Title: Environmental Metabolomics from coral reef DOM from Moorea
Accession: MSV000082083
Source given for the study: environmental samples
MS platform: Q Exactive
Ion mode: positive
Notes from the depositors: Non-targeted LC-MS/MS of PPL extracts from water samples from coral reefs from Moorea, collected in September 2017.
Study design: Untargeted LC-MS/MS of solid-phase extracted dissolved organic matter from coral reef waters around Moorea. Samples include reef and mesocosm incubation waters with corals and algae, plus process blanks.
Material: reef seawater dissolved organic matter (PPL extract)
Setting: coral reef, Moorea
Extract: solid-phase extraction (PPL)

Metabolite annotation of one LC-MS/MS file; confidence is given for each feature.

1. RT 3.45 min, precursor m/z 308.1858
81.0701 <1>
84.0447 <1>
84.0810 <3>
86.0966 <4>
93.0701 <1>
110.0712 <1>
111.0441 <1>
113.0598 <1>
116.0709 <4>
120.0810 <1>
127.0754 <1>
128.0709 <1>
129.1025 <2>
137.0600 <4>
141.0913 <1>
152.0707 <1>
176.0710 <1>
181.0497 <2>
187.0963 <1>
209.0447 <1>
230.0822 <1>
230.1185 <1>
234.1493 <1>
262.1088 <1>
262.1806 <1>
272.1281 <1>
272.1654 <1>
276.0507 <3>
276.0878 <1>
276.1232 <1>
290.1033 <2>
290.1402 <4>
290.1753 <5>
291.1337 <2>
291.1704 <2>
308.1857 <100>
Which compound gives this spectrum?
Composition C17H26NO4+; not identified further.
Assigned peaks: 81.0701 C6H9+; 84.0447 C4H6NO+; 84.0810 C5H10N+; 86.0966 C5H12N+; 93.0701 C7H9+; 111.0441 C6H7O2+; 113.0598 C6H9O2+; 116.0709 C5H10NO2+; 120.0810 C8H10N+; 127.0754 C7H11O2+; 128.0709 C6H10NO2+; 137.0600 C8H9O2+; 141.0913 C8H13O2+; 152.0707 C8H10NO2+; 176.0710 C10H10NO2+; 181.0497 C9H9O4+; 187.0963 C9H15O4+; 230.1185 C14H16NO2+ loss of C3H10O2; 234.1493 C14H20NO2+ loss of C3H6O2; 262.1806 C16H24NO2+ loss of CH2O2; 272.1654 C17H22NO2+ loss of 2 H2O; 290.1753 C17H24NO3+ loss of H2O; 308.1857 C17H26NO4+ precursor

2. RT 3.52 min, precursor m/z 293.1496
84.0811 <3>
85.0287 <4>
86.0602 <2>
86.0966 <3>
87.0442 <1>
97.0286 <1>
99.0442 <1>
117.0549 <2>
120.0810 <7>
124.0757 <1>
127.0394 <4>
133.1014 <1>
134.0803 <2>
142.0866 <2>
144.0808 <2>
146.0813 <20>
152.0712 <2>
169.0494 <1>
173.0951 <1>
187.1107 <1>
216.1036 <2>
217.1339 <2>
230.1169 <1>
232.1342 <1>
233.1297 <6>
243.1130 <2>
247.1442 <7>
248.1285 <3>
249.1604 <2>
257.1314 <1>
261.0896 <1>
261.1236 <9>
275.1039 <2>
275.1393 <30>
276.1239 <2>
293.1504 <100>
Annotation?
Composition C15H21N2O4+; not identified further.
Assigned peaks: 84.0811 C5H10N+; 85.0287 C4H5O2+; 86.0602 C4H8NO+; 86.0966 C5H12N+; 87.0442 C4H7O2+; 97.0286 C5H5O2+; 99.0442 C5H7O2+; 117.0549 C5H9O3+; 120.0810 C8H10N+; 124.0757 C7H10NO+; 127.0394 C6H7O3+; 133.1014 C10H13+; 142.0866 C7H12NO2+; 144.0808 C10H10N+; 146.0813 C6H12NO3+; 152.0712 C8H10NO2+; 169.0494 C8H9O4+; 217.1339 C13H17N2O+ loss of C2H4O3; 232.1342 C14H18NO2+ loss of CH3NO2; 233.1297 C13H17N2O2+ loss of C2H4O2; 243.1130 C14H15N2O2+ loss of CH6O2; 247.1442 C14H19N2O2+ loss of CH2O2; 248.1285 C14H18NO3+ loss of CH3NO; 249.1604 C14H21N2O2+ loss of CO2; 261.1236 C14H17N2O3+ loss of CH4O; 275.1393 C15H19N2O3+ loss of H2O; 276.1239 C15H18NO4+ loss of NH3; 293.1504 C15H21N2O4+ precursor

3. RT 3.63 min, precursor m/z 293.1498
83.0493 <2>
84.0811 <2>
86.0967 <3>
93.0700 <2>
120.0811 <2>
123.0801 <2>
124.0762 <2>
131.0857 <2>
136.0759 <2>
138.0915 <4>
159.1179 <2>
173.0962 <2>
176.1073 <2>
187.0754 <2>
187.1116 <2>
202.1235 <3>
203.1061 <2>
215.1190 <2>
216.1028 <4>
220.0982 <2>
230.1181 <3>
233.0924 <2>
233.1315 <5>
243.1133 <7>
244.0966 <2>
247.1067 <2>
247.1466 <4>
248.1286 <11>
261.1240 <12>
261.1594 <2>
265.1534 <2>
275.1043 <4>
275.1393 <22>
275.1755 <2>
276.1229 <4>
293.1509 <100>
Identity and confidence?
Ion C15H21N2O4+, likely [M+H]+ of C15H20N2O4; structure open.
Assigned peaks: 83.0493 C5H7O+; 84.0811 C5H10N+; 86.0967 C5H12N+; 93.0700 C7H9+; 120.0811 C8H10N+; 123.0801 C8H11O+; 124.0762 C7H10NO+; 131.0857 C10H11+; 136.0759 C8H10NO+; 138.0915 C8H12NO+; 159.1179 C12H15+; 173.0962 C12H13O+; 176.1073 C11H14NO+; 187.0754 C12H11O2+; 187.1116 C13H15O+; 202.1235 C13H16NO+ loss of C2H5NO3; 203.1061 C13H15O2+ loss of C2H6N2O2; 215.1190 C13H15N2O+ loss of C2H6O3; 216.1028 C13H14NO2+ loss of C2H7NO2; 230.1181 C14H16NO2+ loss of CH5NO2; 233.0924 C12H13N2O3+ loss of C3H8O; 243.1133 C14H15N2O2+ loss of CH6O2; 244.0966 C14H14NO3+ loss of CH7NO; 248.1286 C14H18NO3+ loss of CH3NO; 261.1240 C14H17N2O3+ loss of CH4O; 275.1393 C15H19N2O3+ loss of H2O; 276.1229 C15H18NO4+ loss of NH3; 293.1509 C15H21N2O4+ precursor
Structure candidates for C15H20N2O4 [M+H]+, most likely first: Bripiodionen, CC(C)C1OC(=C2C(=O)C(CC(N)=O)N=C2O)C=CC1C: 6%; Epiderstatin, CC1CC(C)C(O)=NC1=CC(=O)CC1CC(=O)N=C(O)C1: 5%; other: 89%

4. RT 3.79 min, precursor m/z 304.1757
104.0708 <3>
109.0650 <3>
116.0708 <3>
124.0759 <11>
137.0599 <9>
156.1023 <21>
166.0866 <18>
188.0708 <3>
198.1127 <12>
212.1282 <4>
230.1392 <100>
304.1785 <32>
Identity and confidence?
Composition C14H26NO6+; not identified further.
Assigned peaks: 124.0759 C7H10NO+; 137.0599 C8H9O2+; 156.1023 C8H14NO2+; 166.0866 C9H12NO2+; 198.1127 C10H16NO3+; 212.1282 C11H18NO3+ loss of C3H8O3; 230.1392 C11H20NO4+ loss of C3H6O2; 304.1785 C14H26NO6+ precursor

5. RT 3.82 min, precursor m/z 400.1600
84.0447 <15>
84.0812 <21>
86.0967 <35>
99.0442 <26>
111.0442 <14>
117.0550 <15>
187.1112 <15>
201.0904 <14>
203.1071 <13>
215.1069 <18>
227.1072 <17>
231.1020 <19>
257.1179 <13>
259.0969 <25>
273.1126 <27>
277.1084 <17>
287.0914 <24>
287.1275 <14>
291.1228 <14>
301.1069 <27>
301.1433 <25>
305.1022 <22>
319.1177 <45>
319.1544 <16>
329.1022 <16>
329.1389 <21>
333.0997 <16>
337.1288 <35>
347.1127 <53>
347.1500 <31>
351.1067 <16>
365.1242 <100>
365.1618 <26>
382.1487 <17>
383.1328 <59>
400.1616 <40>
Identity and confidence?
Composition C18H26NO9+; not identified further.
Assigned peaks: 99.0442 C5H7O2+; 111.0442 C6H7O2+; 117.0550 C5H9O3+; 187.1112 C13H15O+; 201.0904 C13H13O2+; 203.1071 C13H15O2+; 215.1069 C14H15O2+; 227.1072 C15H15O2+; 231.1020 C14H15O3+; 257.1179 C16H17O3+; 259.0969 C15H15O4+; 273.1126 C16H17O4+; 277.1084 C15H17O5+; 287.0914 C16H15O5+; 287.1275 C17H19O4+; 291.1228 C16H19O5+; 301.1069 C17H17O5+ loss of CH9NO4; 305.1022 C16H17O6+ loss of C2H9NO3; 319.1177 C17H19O6+ loss of CH7NO3; 329.1022 C18H17O6+ loss of H9NO3; 337.1288 C17H21O7+ loss of CH5NO2; 347.1127 C18H19O7+ loss of 2 H2O + NH3; 365.1242 C18H21O8+ loss of H2O + NH3; 400.1616 C18H26NO9+ precursor

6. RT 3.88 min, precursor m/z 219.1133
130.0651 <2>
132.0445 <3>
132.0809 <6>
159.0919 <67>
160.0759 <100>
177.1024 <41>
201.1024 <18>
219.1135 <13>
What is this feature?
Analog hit: C5:0 Serotonin | CCCCC(=O)NCCc1c[nH]c2ccc(O)cc12 | [M+H]+ | delta -42.0470 | -C3H6. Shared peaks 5, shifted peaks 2. Likely C12H14N2O2, observed as [M+H]+.
Assigned peaks: 132.0445 C8H6NO+ loss of C4H9NO; 132.0809 C9H10N+ loss of C3H5NO2; 159.0919 C10H11N2+ loss of C2H4O2; 160.0759 C10H10NO+ loss of C2H5NO; 177.1024 C10H13N2O+ loss of C2H2O; 201.1024 C12H13N2O+ loss of H2O; 219.1135 C12H15N2O2+ precursor

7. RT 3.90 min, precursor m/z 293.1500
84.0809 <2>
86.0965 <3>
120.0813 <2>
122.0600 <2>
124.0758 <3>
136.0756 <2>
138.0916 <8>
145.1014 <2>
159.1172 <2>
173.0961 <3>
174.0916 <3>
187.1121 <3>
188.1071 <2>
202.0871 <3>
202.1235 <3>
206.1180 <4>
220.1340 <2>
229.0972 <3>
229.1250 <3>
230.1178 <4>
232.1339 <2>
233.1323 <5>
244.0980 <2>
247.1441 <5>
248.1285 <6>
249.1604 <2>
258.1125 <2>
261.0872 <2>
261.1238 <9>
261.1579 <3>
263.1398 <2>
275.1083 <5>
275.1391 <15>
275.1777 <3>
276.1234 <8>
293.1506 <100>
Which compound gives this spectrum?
Ion C15H21N2O4+, likely [M+H]+ of C15H20N2O4; structure open.
Assigned peaks: 84.0809 C5H10N+; 86.0965 C5H12N+; 120.0813 C8H10N+; 122.0600 C7H8NO+; 124.0758 C7H10NO+; 136.0756 C8H10NO+; 138.0916 C8H12NO+; 145.1014 C11H13+; 159.1172 C12H15+; 173.0961 C12H13O+; 174.0916 C11H12NO+; 187.1121 C13H15O+; 188.1071 C12H14NO+; 202.0871 C12H12NO2+ loss of C3H9NO2; 202.1235 C13H16NO+ loss of C2H5NO3; 206.1180 C12H16NO2+ loss of C3H5NO2; 220.1340 C13H18NO2+ loss of C2H3NO2; 229.0972 C13H13N2O2+ loss of C2H8O2; 230.1178 C14H16NO2+ loss of CH5NO2; 232.1339 C14H18NO2+ loss of CH3NO2; 244.0980 C14H14NO3+ loss of CH7NO; 247.1441 C14H19N2O2+ loss of CH2O2; 248.1285 C14H18NO3+ loss of CH3NO; 249.1604 C14H21N2O2+ loss of CO2; 258.1125 C15H16NO3+ loss of H2O + NH3; 261.1238 C14H17N2O3+ loss of CH4O; 263.1398 C14H19N2O3+ loss of CH2O; 275.1391 C15H19N2O3+ loss of H2O; 276.1234 C15H18NO4+ loss of NH3; 293.1506 C15H21N2O4+ precursor
Structure candidates for C15H20N2O4 [M+H]+, most likely first: Epiderstatin, CC1CC(C)C(O)=NC1=CC(=O)CC1CC(=O)N=C(O)C1: 39%; Bripiodionen, CC(C)C1OC(=C2C(=O)C(CC(N)=O)N=C2O)C=CC1C: 28%; CC1CC(C)C(O)=C(C(=N)CC2CC(=O)NC(=O)C2)C1=O: 5%; other: 28%

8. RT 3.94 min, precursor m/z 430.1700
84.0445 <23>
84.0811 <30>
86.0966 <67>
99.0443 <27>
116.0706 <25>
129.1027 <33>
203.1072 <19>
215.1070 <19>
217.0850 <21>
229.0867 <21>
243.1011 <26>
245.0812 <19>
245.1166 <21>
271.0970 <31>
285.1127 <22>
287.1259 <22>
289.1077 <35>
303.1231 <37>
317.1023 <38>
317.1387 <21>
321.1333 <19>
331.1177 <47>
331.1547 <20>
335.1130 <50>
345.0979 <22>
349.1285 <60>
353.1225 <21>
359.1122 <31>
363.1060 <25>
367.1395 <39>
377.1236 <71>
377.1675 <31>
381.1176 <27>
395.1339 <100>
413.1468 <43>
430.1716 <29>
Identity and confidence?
Composition C19H28NO10+; not identified further.
Assigned peaks: 99.0443 C5H7O2+; 203.1072 C13H15O2+; 215.1070 C14H15O2+; 229.0867 C14H13O3+; 245.1166 C15H17O3+; 271.0970 C16H15O4+; 285.1127 C17H17O4+; 289.1077 C16H17O5+; 303.1231 C17H19O5+; 317.1023 C17H17O6+; 317.1387 C18H21O5+; 321.1333 C17H21O6+; 331.1177 C18H19O6+ loss of CH9NO4; 335.1130 C17H19O7+ loss of C2H9NO3; 345.0979 C18H17O7+ loss of CH11NO3; 349.1285 C18H21O7+ loss of CH7NO3; 359.1122 C19H19O7+ loss of H9NO3; 367.1395 C18H23O8+ loss of CH5NO2; 377.1236 C19H21O8+ loss of 2 H2O + NH3; 377.1675 C16H27NO9+•; 381.1176 C18H21O9+ loss of CH7NO; 395.1339 C19H23O9+ loss of H2O + NH3; 430.1716 C19H28NO10+ precursor

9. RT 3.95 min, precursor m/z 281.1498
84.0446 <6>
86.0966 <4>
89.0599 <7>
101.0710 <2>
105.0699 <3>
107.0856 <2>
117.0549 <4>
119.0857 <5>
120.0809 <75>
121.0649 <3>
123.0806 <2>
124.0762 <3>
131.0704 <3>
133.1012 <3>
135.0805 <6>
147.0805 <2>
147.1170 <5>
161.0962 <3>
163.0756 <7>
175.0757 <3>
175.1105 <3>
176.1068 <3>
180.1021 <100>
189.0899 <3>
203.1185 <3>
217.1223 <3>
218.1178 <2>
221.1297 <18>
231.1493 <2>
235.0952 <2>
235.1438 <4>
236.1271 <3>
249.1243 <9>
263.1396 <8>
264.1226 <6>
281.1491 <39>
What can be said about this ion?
Ion C14H21N2O4+, likely [M+H]+ of C14H20N2O4; structure open. Class: Carboxylic acids and derivatives.
Assigned peaks: 84.0446 C4H6NO+; 119.0857 C9H11+; 120.0809 C8H10N+; 135.0805 C9H11O+; 147.1170 C11H15+; 163.0756 C10H11O2+; 180.1021 C10H14NO2+; 221.1297 C12H17N2O2+ loss of C2H4O2; 235.1438 C13H19N2O2+ loss of CH2O2; 249.1243 C13H17N2O3+ loss of CH4O; 263.1396 C14H19N2O3+ loss of H2O; 264.1226 C14H18NO4+ loss of NH3; 281.1491 C14H21N2O4+ precursor
Structure candidates for C14H20N2O4 [M+H]+, most likely first: COC(=O)C(Cc1ccccc1)NC(=O)C(N)C(C)O (in silico): 17%; other: 83%

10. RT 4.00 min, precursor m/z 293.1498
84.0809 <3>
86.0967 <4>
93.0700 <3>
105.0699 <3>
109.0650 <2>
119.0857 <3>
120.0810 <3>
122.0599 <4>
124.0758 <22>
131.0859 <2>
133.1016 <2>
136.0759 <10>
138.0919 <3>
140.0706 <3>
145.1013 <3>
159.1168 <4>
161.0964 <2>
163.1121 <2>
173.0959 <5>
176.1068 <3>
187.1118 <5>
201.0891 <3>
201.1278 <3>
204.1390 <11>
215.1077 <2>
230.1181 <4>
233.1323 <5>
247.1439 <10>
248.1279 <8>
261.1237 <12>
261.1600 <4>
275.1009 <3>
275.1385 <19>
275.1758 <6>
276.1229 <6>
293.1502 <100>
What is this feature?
Composition C15H21N2O4+; not identified further.
Assigned peaks: 84.0809 C5H10N+; 86.0967 C5H12N+; 93.0700 C7H9+; 105.0699 C8H9+; 109.0650 C7H9O+; 119.0857 C9H11+; 120.0810 C8H10N+; 122.0599 C7H8NO+; 124.0758 C7H10NO+; 131.0859 C10H11+; 133.1016 C10H13+; 136.0759 C8H10NO+; 138.0919 C8H12NO+; 140.0706 C7H10NO2+; 145.1013 C11H13+; 159.1168 C12H15+; 161.0964 C11H13O+; 163.1121 C11H15O+; 173.0959 C12H13O+; 176.1068 C11H14NO+; 187.1118 C13H15O+; 201.1278 C14H17O+ loss of CH4N2O3; 204.1390 C13H18NO+ loss of C2H3NO3; 215.1077 C14H15O2+ loss of CH6N2O2; 230.1181 C14H16NO2+ loss of CH5NO2; 247.1439 C14H19N2O2+ loss of CH2O2; 248.1279 C14H18NO3+ loss of CH3NO; 261.1237 C14H17N2O3+ loss of CH4O; 275.1385 C15H19N2O3+ loss of H2O; 276.1229 C15H18NO4+ loss of NH3; 293.1502 C15H21N2O4+ precursor

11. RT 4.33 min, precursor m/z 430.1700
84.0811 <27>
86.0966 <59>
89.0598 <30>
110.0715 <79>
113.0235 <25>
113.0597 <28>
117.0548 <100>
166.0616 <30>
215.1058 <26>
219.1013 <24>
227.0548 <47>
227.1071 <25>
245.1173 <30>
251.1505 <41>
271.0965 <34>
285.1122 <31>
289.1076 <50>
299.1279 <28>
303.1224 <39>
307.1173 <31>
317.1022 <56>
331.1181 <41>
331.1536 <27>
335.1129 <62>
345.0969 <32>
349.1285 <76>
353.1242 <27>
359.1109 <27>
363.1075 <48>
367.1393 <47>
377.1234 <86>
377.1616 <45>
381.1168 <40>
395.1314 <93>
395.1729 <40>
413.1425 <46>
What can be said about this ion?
Composition C19H28NO10+; not identified further.
Assigned peaks: 89.0598 C4H9O2+; 113.0235 C5H5O3+; 113.0597 C6H9O2+; 117.0548 C5H9O3+; 219.1013 C13H15O3+; 227.0548 C10H11O6+; 227.1071 C15H15O2+; 245.1173 C15H17O3+; 271.0965 C16H15O4+; 285.1122 C17H17O4+; 289.1076 C16H17O5+; 299.1279 C18H19O4+; 303.1224 C17H19O5+; 307.1173 C16H19O6+; 317.1022 C17H17O6+; 331.1181 C18H19O6+ loss of CH9NO4; 335.1129 C17H19O7+ loss of C2H9NO3; 345.0969 C18H17O7+ loss of CH11NO3; 349.1285 C18H21O7+ loss of CH7NO3; 353.1242 C17H21O8+ loss of C2H7NO2; 363.1075 C18H19O8+ loss of CH9NO2; 367.1393 C18H23O8+ loss of CH5NO2; 377.1234 C19H21O8+ loss of 2 H2O + NH3

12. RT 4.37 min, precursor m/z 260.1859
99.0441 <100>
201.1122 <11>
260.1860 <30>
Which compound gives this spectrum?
Composition C13H26NO4+; not identified further.
Assigned peaks: 99.0441 C5H7O2+; 201.1122 C10H17O4+ loss of C3H9N; 260.1860 C13H26NO4+ precursor
Structure candidates for C13H26NO4 [M]+, most likely first: [4-carboxy-3-(3-methylbutanoyloxy)butyl]-trimethylazanium, CC(C)CC(=O)OC(CC[N+](C)(C)C)CC(=O)O: 9%; (4-carboxy-3-pentanoyloxybutyl)-trimethylazanium, CCCCC(=O)OC(CC[N+](C)(C)C)CC(=O)O: 5%; other: 86%

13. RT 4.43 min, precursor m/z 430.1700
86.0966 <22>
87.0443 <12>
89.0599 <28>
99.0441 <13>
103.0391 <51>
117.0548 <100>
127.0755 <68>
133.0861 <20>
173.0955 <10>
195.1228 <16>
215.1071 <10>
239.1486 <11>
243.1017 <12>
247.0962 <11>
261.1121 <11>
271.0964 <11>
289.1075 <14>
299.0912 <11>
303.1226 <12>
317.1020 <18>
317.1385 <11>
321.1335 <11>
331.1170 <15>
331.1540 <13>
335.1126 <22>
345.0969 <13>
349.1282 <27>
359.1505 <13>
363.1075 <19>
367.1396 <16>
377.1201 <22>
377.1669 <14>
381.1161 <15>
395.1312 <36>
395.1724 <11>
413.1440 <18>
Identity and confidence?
Composition C19H28NO10+; not identified further.
Assigned peaks: 87.0443 C4H7O2+; 89.0599 C4H9O2+; 99.0441 C5H7O2+; 103.0391 C4H7O3+; 117.0548 C5H9O3+; 127.0755 C7H11O2+; 133.0861 C6H13O3+; 173.0955 C12H13O+; 195.1228 C8H19O5+; 215.1071 C14H15O2+; 239.1486 C10H23O6+; 247.0962 C14H15O4+; 261.1121 C15H17O4+; 271.0964 C16H15O4+; 289.1075 C16H17O5+; 299.0912 C17H15O5+; 303.1226 C17H19O5+; 317.1020 C17H17O6+; 317.1385 C18H21O5+; 321.1335 C17H21O6+; 335.1126 C17H19O7+ loss of C2H9NO3; 345.0969 C18H17O7+ loss of CH11NO3; 349.1282 C18H21O7+ loss of CH7NO3; 363.1075 C18H19O8+ loss of CH9NO2; 367.1396 C18H23O8+ loss of CH5NO2; 413.1440 C19H25O10+ loss of NH3

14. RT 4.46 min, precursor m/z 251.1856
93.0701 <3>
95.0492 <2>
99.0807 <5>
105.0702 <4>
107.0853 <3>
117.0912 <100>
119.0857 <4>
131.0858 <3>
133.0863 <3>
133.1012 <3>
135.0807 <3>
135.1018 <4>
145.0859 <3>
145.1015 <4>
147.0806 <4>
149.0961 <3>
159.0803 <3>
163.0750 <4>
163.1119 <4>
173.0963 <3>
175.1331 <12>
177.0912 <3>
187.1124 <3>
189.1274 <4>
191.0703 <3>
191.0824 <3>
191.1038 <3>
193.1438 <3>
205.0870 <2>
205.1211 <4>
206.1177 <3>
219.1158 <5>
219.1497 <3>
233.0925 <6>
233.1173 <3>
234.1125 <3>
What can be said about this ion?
Ion C12H27O5+, likely [M+H]+ of C12H26O5; structure open. Class: Organooxygen compounds.
Assigned peaks: 99.0807 C6H11O+; 117.0912 C6H13O2+; 119.0857 C9H11+; 135.1018 C6H15O3+; 175.1331 C9H19O3+ loss of C3H8O2

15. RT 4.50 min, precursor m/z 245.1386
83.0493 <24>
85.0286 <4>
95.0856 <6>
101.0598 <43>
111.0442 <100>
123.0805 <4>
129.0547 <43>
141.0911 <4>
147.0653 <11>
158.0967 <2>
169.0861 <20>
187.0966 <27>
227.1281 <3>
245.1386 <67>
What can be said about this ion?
Composition C12H21O5+; not identified further.
Assigned peaks: 83.0493 C5H7O+; 95.0856 C7H11+; 101.0598 C5H9O2+; 111.0442 C6H7O2+; 129.0547 C6H9O3+; 141.0911 C8H13O2+; 147.0653 C6H11O4+ loss of C6H10O; 169.0861 C9H13O3+ loss of C3H8O2; 187.0966 C9H15O4+ loss of C3H6O; 245.1386 C12H21O5+ precursor

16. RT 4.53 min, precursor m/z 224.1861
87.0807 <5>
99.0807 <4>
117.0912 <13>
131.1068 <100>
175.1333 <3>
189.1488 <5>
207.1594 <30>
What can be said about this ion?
Ion C10H26NO4+, likely [M+NH4]+ of C10H22O4; structure open. Class: Organooxygen compounds.
Assigned peaks: 87.0807 C5H11O+; 117.0912 C6H13O2+; 131.1068 C7H15O2+ loss of C3H11NO2; 189.1488 C10H21O3+ loss of H2O + NH3; 207.1594 C10H23O4+ loss of NH3
Structure candidates for C10H22O4 [M+NH4]+, most likely first: COCC(C)OCC(C)OCC(C)O: 8%; 3-[3-(3-methoxypropoxy)propoxy]propan-1-ol, COCCCOCCCOCCCO: 7%; 1-[1-(2-methoxypropoxy)propan-2-yloxy]propan-2-ol, COC(C)COCC(C)OCC(C)O: 7%; 1-[2-(2-methoxypropoxy)propoxy]propan-2-ol, COC(C)COC(C)COCC(C)O: 3%; other: 75%

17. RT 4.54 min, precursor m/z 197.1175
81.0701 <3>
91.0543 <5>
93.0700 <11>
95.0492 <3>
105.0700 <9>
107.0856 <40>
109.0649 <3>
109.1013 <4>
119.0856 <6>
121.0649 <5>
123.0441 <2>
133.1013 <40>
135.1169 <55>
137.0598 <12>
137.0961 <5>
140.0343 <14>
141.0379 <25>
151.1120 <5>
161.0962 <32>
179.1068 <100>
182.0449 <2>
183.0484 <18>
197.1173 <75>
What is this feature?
Level 2: Loliolide | C11H16O3 | [M+H]+ | CC1(C)CC(O)CC2(C)OC(=O)C=C12. (Organoheterocyclic compounds > Benzofurans).
Assigned peaks: 81.0701 C6H9+; 91.0543 C7H7+; 93.0700 C7H9+; 95.0492 C6H7O+; 105.0700 C8H9+ loss of C3H8O3; 107.0856 C8H11+ loss of C3H6O3; 109.0649 C7H9O+ loss of C4H8O2; 109.1013 C8H13+ loss of C3H4O3; 119.0856 C9H11+ loss of C2H6O3; 121.0649 C8H9O+ loss of C3H8O2; 123.0441 C7H7O2+ loss of C4H10O; 133.1013 C10H13+ loss of CH2O2 + H2O; 135.1169 C10H15+ loss of CH2O3; 137.0598 C8H9O2+ loss of C3H8O; 137.0961 C9H13O+ loss of C2H4O2; 151.1120 C10H15O+ loss of CH2O2; 161.0962 C11H13O+ loss of 2 H2O; 179.1068 C11H15O2+ loss of H2O; 197.1173 C11H17O3+ precursor

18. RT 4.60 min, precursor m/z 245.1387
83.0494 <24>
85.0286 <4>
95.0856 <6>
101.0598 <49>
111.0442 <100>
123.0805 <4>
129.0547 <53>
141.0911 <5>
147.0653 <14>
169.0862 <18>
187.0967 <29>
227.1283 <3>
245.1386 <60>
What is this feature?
Composition C12H21O5+; not identified further.
Assigned peaks: 83.0494 C5H7O+; 85.0286 C4H5O2+; 95.0856 C7H11+; 101.0598 C5H9O2+; 111.0442 C6H7O2+; 129.0547 C6H9O3+; 141.0911 C8H13O2+; 147.0653 C6H11O4+ loss of C6H10O; 169.0862 C9H13O3+ loss of C3H8O2; 187.0967 C9H15O4+ loss of C3H6O; 245.1386 C12H21O5+ precursor
